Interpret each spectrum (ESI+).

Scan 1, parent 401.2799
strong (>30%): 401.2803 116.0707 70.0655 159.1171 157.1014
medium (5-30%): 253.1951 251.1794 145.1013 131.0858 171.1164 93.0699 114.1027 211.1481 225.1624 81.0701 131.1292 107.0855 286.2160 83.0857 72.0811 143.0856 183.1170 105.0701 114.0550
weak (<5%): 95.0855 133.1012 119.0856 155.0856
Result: Tentative composition C24H37N2O3+. RT 676 s.
Peak formulas, by exact mass: 401.2803: C24H37N2O3+ (precursor) | 286.2160: C19H28NO+ (loss of C5H9NO2) | 253.1951: C19H25+ (loss of C5H12N2O3) | 251.1794: C19H23+ (loss of C5H14N2O3) | 211.1481: C16H19+ (loss of C8H18N2O3) | 183.1170: C14H15+ | 171.1164: C13H15+ | 159.1171: C12H15+ | 157.1014: C12H13+ | 155.0856: C12H11+ | 145.1013: C11H13+ | 143.0856: C11H11+ | 133.1012: C10H13+ | 131.0858: C10H11+ | 119.0856: C9H11+ | 116.0707: C5H10NO2+ | 114.0550: C5H8NO2+ | 107.0855: C8H11+ | 105.0701: C8H9+ | 95.0855: C7H11+ | 93.0699: C7H9+ | 83.0857: C6H11+ | 81.0701: C6H9+ | 72.0811: C4H10N+ | 70.0655: C4H8N+
Chance of each structure for C24H36N2O3 [M+H]+: CCOC(=O)NN=C(C)C1=CCC2C3CC=C4CC(O)CCC4(C)C3CCC12C 8% | none of these 92%

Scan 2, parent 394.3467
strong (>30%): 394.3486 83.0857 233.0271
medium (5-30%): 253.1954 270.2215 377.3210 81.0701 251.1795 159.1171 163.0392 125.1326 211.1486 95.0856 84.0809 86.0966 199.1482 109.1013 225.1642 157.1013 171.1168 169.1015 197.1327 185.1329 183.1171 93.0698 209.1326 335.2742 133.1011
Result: Composition C28H44N+; not identified further. RT 677 s.
Peak formulas, by exact mass: 394.3486: C28H44N+ (precursor) | 377.3210: C28H41+ (loss of NH3) | 335.2742: C25H35+ (loss of C3H9N) | 270.2215: C19H28N+ (loss of C9H16) | 253.1954: C19H25+ (loss of C9H19N) | 251.1795: C19H23+ (loss of C9H21N) | 225.1642: C17H21+ (loss of C11H23N) | 211.1486: C16H19+ (loss of C12H25N) | 209.1326: C16H17+ (loss of C12H27N) | 199.1482: C15H19+ (loss of C13H25N) | 197.1327: C15H17+ (loss of C13H27N) | 185.1329: C14H17+ | 183.1171: C14H15+ | 171.1168: C13H15+ | 169.1015: C13H13+ | 159.1171: C12H15+ | 157.1013: C12H13+ | 133.1011: C10H13+ | 125.1326: C9H17+ | 109.1013: C8H13+ | 95.0856: C7H11+ | 93.0698: C7H9+ | 86.0966: C5H12N+ | 84.0809: C5H10N+ | 83.0857: C6H11+ | 81.0701: C6H9+

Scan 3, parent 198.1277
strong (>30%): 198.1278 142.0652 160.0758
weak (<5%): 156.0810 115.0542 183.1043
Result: Composition C14H16N+; not identified further. RT 681 s.
Peak formulas, by exact mass: 198.1278: C14H16N+ (precursor) | 156.0810: C11H10N+ (loss of C3H6) | 142.0652: C10H8N+ (loss of C4H8) | 115.0542: C9H7+ (loss of C5H9N)

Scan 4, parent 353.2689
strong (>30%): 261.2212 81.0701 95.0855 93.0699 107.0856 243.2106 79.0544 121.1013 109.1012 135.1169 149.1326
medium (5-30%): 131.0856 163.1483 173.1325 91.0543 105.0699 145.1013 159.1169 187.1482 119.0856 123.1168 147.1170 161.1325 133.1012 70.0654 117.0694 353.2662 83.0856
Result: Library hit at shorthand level: MG 18:3 | C21H36O4 | [M+H]+. RT 683 s.
Peak formulas, by exact mass: 353.2662: C21H37O4+ (precursor) | 261.2212: C18H29O+ (loss of C3H8O3) | 243.2106: C18H27+ (loss of C3H10O4) | 187.1482: C14H19+ (loss of C7H18O4) | 173.1325: C13H17+ (loss of C8H20O4) | 163.1483: C12H19+ (loss of C9H18O4) | 161.1325: C12H17+ (loss of C9H20O4) | 159.1169: C12H15+ (loss of C9H22O4) | 149.1326: C11H17+ | 147.1170: C11H15+ | 145.1013: C11H13+ | 135.1169: C10H15+ | 133.1012: C10H13+ | 131.0856: C10H11+ | 123.1168: C9H15+ | 121.1013: C9H13+ | 119.0856: C9H11+ | 117.0694: C9H9+ | 109.1012: C8H13+ | 107.0856: C8H11+ | 105.0699: C8H9+ | 95.0855: C7H11+ | 93.0699: C7H9+ | 91.0543: C7H7+ | 83.0856: C6H11+ | 81.0701: C6H9+ | 79.0544: C6H7+

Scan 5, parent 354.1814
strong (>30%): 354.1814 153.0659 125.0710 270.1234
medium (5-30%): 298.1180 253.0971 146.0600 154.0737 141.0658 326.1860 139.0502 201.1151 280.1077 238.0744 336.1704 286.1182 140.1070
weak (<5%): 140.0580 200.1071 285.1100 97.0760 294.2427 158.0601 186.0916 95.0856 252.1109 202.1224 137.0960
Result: Likely formula C20H23N3O3 ([M+H]+, ion C20H24N3O3+). RT 688 s.
Peak formulas, by exact mass: 354.1814: C20H24N3O3+ (precursor) | 336.1704: C20H22N3O2+ (loss of H2O) | 326.1860: C19H24N3O2+ (loss of CO) | 298.1180: C16H16N3O3+ (loss of C4H8) | 286.1182: C15H16N3O3+ (loss of C5H8) | 280.1077: C16H14N3O2+ (loss of C4H10O) | 270.1234: C15H16N3O2+ (loss of C5H8O) | 253.0971: C15H13N2O2+ (loss of C5H11NO) | 200.1071: C13H14NO+ (loss of C7H10N2O2) | 154.0737: C7H10N2O2+• | 153.0659: C7H9N2O2+ | 146.0600: C9H8NO+ | 141.0658: C6H9N2O2+ | 140.1070: C8H14NO+ | 139.0502: C6H7N2O2+ | 125.0710: C6H9N2O+
Chance of each structure for C20H23N3O3 [M+H]+: Astepyrazinol B, COc1nc(C)c(=O)[nH]c1CC1C(=O)Nc2c(CC=C(C)C)cccc21 40% | none of these 60%

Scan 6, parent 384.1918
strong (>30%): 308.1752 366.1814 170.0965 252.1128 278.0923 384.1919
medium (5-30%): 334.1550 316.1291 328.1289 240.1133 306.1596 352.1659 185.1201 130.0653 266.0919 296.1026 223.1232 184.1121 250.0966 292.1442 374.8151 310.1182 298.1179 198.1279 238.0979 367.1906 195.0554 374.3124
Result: Likely formula C21H25N3O4 ([M+H]+, ion C21H26N3O4+). RT 689 s.
Peak formulas, by exact mass: 384.1919: C21H26N3O4+ (precursor) | 366.1814: C21H24N3O3+ (loss of H2O) | 352.1659: C20H22N3O3+ (loss of CH4O) | 334.1550: C20H20N3O2+ (loss of CH6O2) | 328.1289: C17H18N3O4+ (loss of C4H8) | 316.1291: C16H18N3O4+ (loss of C5H8) | 310.1182: C17H16N3O3+ (loss of C4H10O) | 308.1752: C19H22N3O+ (loss of C2H4O3) | 306.1596: C19H20N3O+ (loss of C2H6O3) | 298.1179: C16H16N3O3+ (loss of C5H10O) | 296.1026: C16H14N3O3+ (loss of C5H12O) | 292.1442: C18H18N3O+ (loss of C3H8O3) | 266.0919: C15H12N3O2+ (loss of C6H14O2) | 252.1128: C15H14N3O+ (loss of C6H12O3) | 250.0966: C15H12N3O+ (loss of C6H14O3) | 240.1133: C14H14N3O+ (loss of C7H12O3) | 238.0979: C14H12N3O+ (loss of C7H14O3) | 223.1232: C15H15N2+ (loss of C6H11NO4) | 198.1279: C14H16N+ (loss of C7H10N2O4) | 195.0554: C12H7N2O+ (loss of C9H19NO3) | 185.1201: C13H15N+• | 184.1121: C13H14N+ | 170.0965: C12H12N+ | 130.0653: C9H8N+

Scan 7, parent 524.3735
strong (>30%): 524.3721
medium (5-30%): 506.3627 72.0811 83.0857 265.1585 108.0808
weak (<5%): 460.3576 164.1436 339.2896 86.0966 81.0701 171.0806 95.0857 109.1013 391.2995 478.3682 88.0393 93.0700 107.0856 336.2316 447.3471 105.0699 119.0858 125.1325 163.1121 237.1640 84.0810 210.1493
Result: Tentative composition C33H50NO4+. RT 691 s.
Peak formulas, by exact mass: 524.3721: C33H50NO4+ (precursor) | 506.3627: C33H48NO3+ (loss of H2O) | 478.3682: C32H48NO2+ (loss of CH2O2) | 460.3576: C32H46NO+ (loss of CH2O2 + H2O) | 447.3471: C28H47O4+ (loss of C5H3N) | 391.2995: C28H39O+ (loss of C5H11NO3) | 339.2896: C21H39O3+ (loss of C12H11NO) | 336.2316: C23H30NO+ (loss of C10H20O3) | 265.1585: C19H21O+ | 237.1640: C18H21+ | 210.1493: C12H20NO2+ | 171.0806: C12H11O+ | 164.1436: C11H18N+ | 163.1121: C11H15O+ | 125.1325: C9H17+ | 119.0858: C9H11+ | 109.1013: C8H13+ | 108.0808: C7H10N+ | 107.0856: C8H11+ | 105.0699: C8H9+ | 95.0857: C7H11+ | 93.0700: C7H9+ | 88.0393: C3H6NO2+ | 86.0966: C5H12N+ | 84.0810: C5H10N+ | 83.0857: C6H11+ | 81.0701: C6H9+ | 72.0811: C4H10N+

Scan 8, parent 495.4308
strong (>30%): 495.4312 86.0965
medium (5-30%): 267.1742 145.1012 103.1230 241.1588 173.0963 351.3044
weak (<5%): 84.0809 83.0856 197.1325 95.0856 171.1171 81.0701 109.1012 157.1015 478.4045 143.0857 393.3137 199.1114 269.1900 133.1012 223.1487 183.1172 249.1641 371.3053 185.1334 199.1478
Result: Tentative composition C33H55N2O+. RT 691 s.
Peak formulas, by exact mass: 495.4312: C33H55N2O+ (precursor) | 478.4045: C33H52NO+ (loss of NH3) | 351.3044: C26H39+ (loss of C7H16N2O) | 267.1742: C19H23O+ | 241.1588: C17H21O+ | 197.1325: C15H17+ | 173.0963: C12H13O+ | 171.1171: C13H15+ | 157.1015: C12H13+ | 145.1012: C11H13+ | 109.1012: C8H13+ | 103.1230: C5H15N2+ | 95.0856: C7H11+ | 86.0965: C5H12N+ | 84.0809: C5H10N+ | 83.0856: C6H11+ | 81.0701: C6H9+

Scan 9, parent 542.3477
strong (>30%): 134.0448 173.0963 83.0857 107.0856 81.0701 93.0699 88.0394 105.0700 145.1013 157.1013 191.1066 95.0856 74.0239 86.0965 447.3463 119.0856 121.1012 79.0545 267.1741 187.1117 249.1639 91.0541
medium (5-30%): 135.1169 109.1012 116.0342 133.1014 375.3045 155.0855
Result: Composition C32H48NO6+; not identified further. Likely class: Steroids and steroid derivatives. RT 692 s.
Peak formulas, by exact mass: 375.3045: C28H39+ (loss of C4H9NO6) | 267.1741: C19H23O+ | 249.1639: C19H21+ | 191.1066: C12H15O2+ | 187.1117: C13H15O+ | 173.0963: C12H13O+ | 157.1013: C12H13+ | 155.0855: C12H11+ | 145.1013: C11H13+ | 135.1169: C10H15+ | 134.0448: C4H8NO4+ | 133.1014: C10H13+ | 121.1012: C9H13+ | 119.0856: C9H11+ | 116.0342: C4H6NO3+ | 109.1012: C8H13+ | 107.0856: C8H11+ | 105.0700: C8H9+ | 95.0856: C7H11+ | 93.0699: C7H9+ | 91.0541: C7H7+ | 88.0394: C3H6NO2+ | 86.0965: C5H12N+ | 83.0857: C6H11+ | 81.0701: C6H9+ | 79.0545: C6H7+ | 74.0239: C2H4NO2+

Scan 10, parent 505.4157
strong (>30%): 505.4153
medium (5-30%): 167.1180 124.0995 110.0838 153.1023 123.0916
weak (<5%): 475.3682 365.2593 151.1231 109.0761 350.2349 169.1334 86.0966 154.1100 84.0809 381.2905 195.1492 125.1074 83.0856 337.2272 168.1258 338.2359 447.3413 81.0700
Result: C34H53N2O+ fits the precursor and fragments; [M+H]+ of C34H52N2O. Structure not assigned. RT 694 s.
Peak formulas, by exact mass: 505.4153: C34H53N2O+ (precursor) | 475.3682: C32H47N2O+ (loss of C2H6) | 365.2593: C24H33N2O+ (loss of C10H20) | 169.1334: C9H17N2O+ | 167.1180: C9H15N2O+ | 153.1023: C8H13N2O+ | 151.1231: C9H15N2+ | 123.0916: C7H11N2+ | 109.0761: C6H9N2+ | 86.0966: C5H12N+

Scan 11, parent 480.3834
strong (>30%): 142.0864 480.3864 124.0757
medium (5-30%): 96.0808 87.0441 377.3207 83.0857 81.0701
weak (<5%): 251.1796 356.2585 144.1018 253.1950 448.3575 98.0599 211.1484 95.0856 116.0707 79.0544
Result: Formula only (level 4): ion C32H50NO2+; adduct uncertain. RT 696 s.
Peak formulas, by exact mass: 480.3864: C32H50NO2+ (precursor) | 377.3207: C28H41+ (loss of C4H9NO2) | 142.0864: C7H12NO2+ | 124.0757: C7H10NO+ | 96.0808: C6H10N+ | 87.0441: C4H7O2+ | 83.0857: C6H11+ | 81.0701: C6H9+

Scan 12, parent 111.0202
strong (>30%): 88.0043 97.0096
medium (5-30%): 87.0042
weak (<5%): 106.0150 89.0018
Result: Unknown. RT 697 s.

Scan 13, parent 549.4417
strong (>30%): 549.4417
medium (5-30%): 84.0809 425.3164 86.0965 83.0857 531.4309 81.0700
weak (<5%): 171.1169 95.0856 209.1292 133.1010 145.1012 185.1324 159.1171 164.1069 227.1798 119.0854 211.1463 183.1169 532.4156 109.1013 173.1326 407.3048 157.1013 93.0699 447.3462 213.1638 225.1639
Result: Tentative composition C36H57N2O2+. RT 698 s.
Peak formulas, by exact mass: 549.4417: C36H57N2O2+ (precursor) | 532.4156: C36H54NO2+ (loss of NH3) | 531.4309: C36H55N2O+ (loss of H2O) | 425.3164: C27H41N2O2+ (loss of C9H16) | 407.3048: C27H39N2O+ (loss of C9H18O) | 227.1798: C17H23+ | 225.1639: C17H21+ | 213.1638: C16H21+ | 209.1292: C11H17N2O2+ | 185.1324: C14H17+ | 183.1169: C14H15+ | 173.1326: C13H17+ | 171.1169: C13H15+ | 164.1069: C10H14NO+ | 159.1171: C12H15+ | 157.1013: C12H13+ | 145.1012: C11H13+ | 133.1010: C10H13+ | 119.0854: C9H11+ | 109.1013: C8H13+ | 95.0856: C7H11+ | 93.0699: C7H9+ | 86.0965: C5H12N+ | 84.0809: C5H10N+ | 83.0857: C6H11+ | 81.0700: C6H9+

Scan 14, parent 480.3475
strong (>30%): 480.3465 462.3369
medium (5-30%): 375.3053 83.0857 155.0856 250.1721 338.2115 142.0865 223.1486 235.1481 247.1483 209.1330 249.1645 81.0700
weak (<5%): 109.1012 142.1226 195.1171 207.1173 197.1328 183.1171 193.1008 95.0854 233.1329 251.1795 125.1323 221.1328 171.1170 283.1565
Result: Tentative composition C31H46NO3+. RT 698 s.
Peak formulas, by exact mass: 480.3465: C31H46NO3+ (precursor) | 462.3369: C31H44NO2+ (loss of H2O) | 375.3053: C28H39+ (loss of C3H7NO3) | 338.2115: C22H28NO2+ (loss of C9H18O) | 251.1795: C19H23+ | 250.1721: C19H22+• | 249.1645: C19H21+ | 247.1483: C19H19+ | 235.1481: C18H19+ | 233.1329: C18H17+ | 223.1486: C17H19+ | 221.1328: C17H17+ | 209.1330: C16H17+ | 207.1173: C16H15+ | 197.1328: C15H17+ | 195.1171: C15H15+ | 193.1008: C15H13+ | 183.1171: C14H15+ | 171.1170: C13H15+ | 155.0856: C12H11+ | 142.1226: C8H16NO+ | 142.0865: C7H12NO2+ | 125.1323: C9H17+ | 109.1012: C8H13+ | 95.0854: C7H11+ | 83.0857: C6H11+ | 81.0700: C6H9+

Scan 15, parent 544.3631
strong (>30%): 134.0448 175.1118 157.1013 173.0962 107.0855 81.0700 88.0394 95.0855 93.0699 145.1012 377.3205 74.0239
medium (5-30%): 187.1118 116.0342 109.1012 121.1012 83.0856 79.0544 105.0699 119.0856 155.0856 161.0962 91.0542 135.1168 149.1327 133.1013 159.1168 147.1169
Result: Likely formula C32H49NO6 ([M+H]+, ion C32H50NO6+). RT 699 s.
Peak formulas, by exact mass: 377.3205: C28H41+ (loss of C4H9NO6) | 187.1118: C13H15O+ | 175.1118: C12H15O+ | 173.0962: C12H13O+ | 161.0962: C11H13O+ | 159.1168: C12H15+ | 157.1013: C12H13+ | 155.0856: C12H11+ | 149.1327: C11H17+ | 147.1169: C11H15+ | 145.1012: C11H13+ | 135.1168: C10H15+ | 134.0448: C4H8NO4+ | 133.1013: C10H13+ | 121.1012: C9H13+ | 119.0856: C9H11+ | 116.0342: C4H6NO3+ | 109.1012: C8H13+ | 107.0855: C8H11+ | 105.0699: C8H9+ | 95.0855: C7H11+ | 93.0699: C7H9+ | 91.0542: C7H7+ | 88.0394: C3H6NO2+ | 83.0856: C6H11+ | 81.0700: C6H9+ | 79.0544: C6H7+ | 74.0239: C2H4NO2+

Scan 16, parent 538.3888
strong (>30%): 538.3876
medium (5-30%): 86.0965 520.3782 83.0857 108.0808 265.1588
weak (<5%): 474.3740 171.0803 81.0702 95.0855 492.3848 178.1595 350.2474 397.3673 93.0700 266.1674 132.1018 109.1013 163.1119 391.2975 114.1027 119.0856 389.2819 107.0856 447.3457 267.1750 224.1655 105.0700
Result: Tentative composition C34H52NO4+. RT 701 s.
Peak formulas, by exact mass: 538.3876: C34H52NO4+ (precursor) | 520.3782: C34H50NO3+ (loss of H2O) | 492.3848: C33H50NO2+ (loss of CH2O2) | 474.3740: C33H48NO+ (loss of CH2O2 + H2O) | 447.3457: C28H47O4+ (loss of C6H5N) | 350.2474: C24H32NO+ (loss of C10H20O3) | 267.1750: C19H23O+ | 266.1674: C19H22O+• | 265.1588: C19H21O+ | 224.1655: C13H22NO2+ | 178.1595: C12H20N+ | 171.0803: C12H11O+ | 163.1119: C11H15O+ | 132.1018: C6H14NO2+ | 119.0856: C9H11+ | 109.1013: C8H13+ | 108.0808: C7H10N+ | 107.0856: C8H11+ | 105.0700: C8H9+ | 95.0855: C7H11+ | 93.0700: C7H9+ | 86.0965: C5H12N+ | 83.0857: C6H11+ | 81.0702: C6H9+

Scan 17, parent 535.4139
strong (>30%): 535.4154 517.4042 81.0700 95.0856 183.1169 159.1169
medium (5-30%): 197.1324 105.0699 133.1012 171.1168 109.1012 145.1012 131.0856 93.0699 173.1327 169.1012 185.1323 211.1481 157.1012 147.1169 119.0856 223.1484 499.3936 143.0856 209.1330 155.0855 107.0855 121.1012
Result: Composition C36H55O3+; not identified further. RT 702 s.
Peak formulas, by exact mass: 535.4154: C36H55O3+ (precursor) | 517.4042: C36H53O2+ (loss of H2O) | 499.3936: C36H51O+ (loss of 2 H2O) | 223.1484: C17H19+ | 211.1481: C16H19+ | 209.1330: C16H17+ | 197.1324: C15H17+ | 185.1323: C14H17+ | 183.1169: C14H15+ | 173.1327: C13H17+ | 171.1168: C13H15+ | 169.1012: C13H13+ | 159.1169: C12H15+ | 157.1012: C12H13+ | 155.0855: C12H11+ | 147.1169: C11H15+ | 145.1012: C11H13+ | 143.0856: C11H11+ | 133.1012: C10H13+ | 131.0856: C10H11+ | 121.1012: C9H13+ | 119.0856: C9H11+ | 109.1012: C8H13+ | 107.0855: C8H11+ | 105.0699: C8H9+ | 95.0856: C7H11+ | 93.0699: C7H9+ | 81.0700: C6H9+

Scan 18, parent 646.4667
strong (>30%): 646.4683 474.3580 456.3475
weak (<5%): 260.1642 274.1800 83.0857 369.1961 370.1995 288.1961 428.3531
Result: Ion C38H64NO7+; neutral C38H63NO7, RDBE 8; structure open. RT 704 s.
Peak formulas, by exact mass: 646.4683: C38H64NO7+ (precursor) | 474.3580: C29H48NO4+ (loss of C9H16O3) | 456.3475: C29H46NO3+ (loss of C9H18O4) | 274.1800: C17H24NO2+ | 260.1642: C16H22NO2+

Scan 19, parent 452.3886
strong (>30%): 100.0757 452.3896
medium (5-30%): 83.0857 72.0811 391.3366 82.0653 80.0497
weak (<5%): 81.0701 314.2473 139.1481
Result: Tentative composition C31H50NO+. RT 704 s.
Peak formulas, by exact mass: 452.3896: C31H50NO+ (precursor) | 391.3366: C29H43+ (loss of C2H7NO) | 100.0757: C5H10NO+ | 83.0857: C6H11+ | 82.0653: C5H8N+ | 80.0497: C5H6N+ | 72.0811: C4H10N+

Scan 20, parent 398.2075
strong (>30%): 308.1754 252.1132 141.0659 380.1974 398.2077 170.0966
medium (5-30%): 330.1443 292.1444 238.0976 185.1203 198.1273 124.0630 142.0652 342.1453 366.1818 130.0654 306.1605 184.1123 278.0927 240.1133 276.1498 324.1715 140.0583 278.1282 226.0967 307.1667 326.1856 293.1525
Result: Likely formula C22H27N3O4 ([M+H]+, ion C22H28N3O4+). RT 707 s.
Peak formulas, by exact mass: 398.2077: C22H28N3O4+ (precursor) | 380.1974: C22H26N3O3+ (loss of H2O) | 366.1818: C21H24N3O3+ (loss of CH4O) | 342.1453: C18H20N3O4+ (loss of C4H8) | 330.1443: C17H20N3O4+ (loss of C5H8) | 326.1856: C19H24N3O2+ (loss of C3H4O2) | 324.1715: C19H22N3O2+ (loss of C3H6O2) | 308.1754: C19H22N3O+ (loss of C3H6O3) | 307.1667: C16H23N2O4+ (loss of C6H5N) | 306.1605: C19H20N3O+ (loss of C3H8O3) | 292.1444: C18H18N3O+ (loss of C4H10O3) | 278.1282: C17H16N3O+ (loss of C5H12O3) | 278.0927: C18H14O3+• | 276.1498: C18H18N3+ (loss of C4H10O4) | 252.1132: C15H14N3O+ (loss of C7H14O3) | 240.1133: C14H14N3O+ (loss of C8H14O3) | 238.0976: C14H12N3O+ (loss of C8H16O3) | 226.0967: C13H12N3O+ (loss of C9H16O3) | 198.1273: C14H16N+ | 185.1203: C13H15N+• | 184.1123: C13H14N+ | 170.0966: C12H12N+ | 142.0652: C10H8N+ | 141.0659: C6H9N2O2+ | 130.0654: C9H8N+ | 124.0630: C6H8N2O+•

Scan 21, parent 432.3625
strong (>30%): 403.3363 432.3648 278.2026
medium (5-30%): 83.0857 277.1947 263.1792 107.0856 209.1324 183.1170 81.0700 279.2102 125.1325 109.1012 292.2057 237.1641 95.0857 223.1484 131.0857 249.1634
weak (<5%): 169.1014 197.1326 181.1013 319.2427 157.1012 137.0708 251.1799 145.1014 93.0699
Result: Tentative composition C31H46N+. This ion alone may not settle the call. RT 709 s.
Peak formulas, by exact mass: 432.3648: C31H46N+ (precursor) | 403.3363: C30H43+ (loss of CH3N) | 292.2057: C21H26N+ (loss of C10H20) | 279.2102: C21H27+ (loss of C10H19N) | 278.2026: C21H26+• | 277.1947: C21H25+ (loss of C10H21N) | 263.1792: C20H23+ (loss of C11H23N) | 249.1634: C19H21+ (loss of C12H25N) | 237.1641: C18H21+ (loss of C13H25N) | 223.1484: C17H19+ | 209.1324: C16H17+ | 197.1326: C15H17+ | 183.1170: C14H15+ | 169.1014: C13H13+ | 131.0857: C10H11+ | 125.1325: C9H17+ | 109.1012: C8H13+ | 107.0856: C8H11+ | 95.0857: C7H11+ | 83.0857: C6H11+ | 81.0700: C6H9+

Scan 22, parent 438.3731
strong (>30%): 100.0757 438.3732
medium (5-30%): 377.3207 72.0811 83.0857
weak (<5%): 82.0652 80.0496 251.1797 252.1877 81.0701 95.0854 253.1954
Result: Formula only (level 4): C30H47NO, [M+H]+. RT 712 s.
Peak formulas, by exact mass: 438.3732: C30H48NO+ (precursor) | 377.3207: C28H41+ (loss of C2H7NO) | 251.1797: C19H23+ (loss of C11H25NO) | 100.0757: C5H10NO+ | 83.0857: C6H11+ | 82.0652: C5H8N+ | 80.0496: C5H6N+ | 72.0811: C4H10N+

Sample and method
Source: Ampelomyces
Mass spectrometer: Q Exactive
Run details: time: 24 h; extract: methanol-water (1:1); material: fungal Mycelia; method: Scherzo column, positive ESI, Q Exactive
Data set: Tomato Endophyte Positive Mode
Tags: Tomato, Endophyte
Accession: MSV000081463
